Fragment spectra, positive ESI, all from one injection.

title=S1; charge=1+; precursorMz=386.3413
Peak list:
103.054 4% [C8H7+]
105.069 21% [C8H9+]
122.095 8% [C8H12N+]
135.119 6%
148.077 6% [C9H10NO+]
244.102 7%
252.877 5%
320.862 4%
322.311 5% [C21H40NO+ loss of C5H4]
334.731 4%
368.359 5%
386.342 100% [C26H44NO+ (precursor)]
Composition C26H44NO+; not identified further. Eluted at 9.8 min.

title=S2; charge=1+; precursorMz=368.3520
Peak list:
184.890 3%
282.315 89% [C19H40N+ loss of C4H6O2]
283.317 15%
284.321 3%
308.331 9% [C21H42N+ loss of C2H4O2]
309.329 5%
324.328 3%
326.341 44% [C21H44NO+ loss of C2H2O]
327.344 19%
328.352 3%
368.352 100% [C23H46NO2+ (precursor)]
Composition C23H46NO2+; not identified further. Eluted at 11.4 min.

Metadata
Species: Cyanobacteria
MS platform: maXis
Preparation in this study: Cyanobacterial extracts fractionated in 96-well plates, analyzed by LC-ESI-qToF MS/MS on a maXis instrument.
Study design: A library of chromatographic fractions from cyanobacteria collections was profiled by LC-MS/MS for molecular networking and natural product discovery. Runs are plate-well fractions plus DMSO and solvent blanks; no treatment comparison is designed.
This injection: method: LC-ESI-qToF MS/MS, maXis
Data set: Cyanobacteria
Accession: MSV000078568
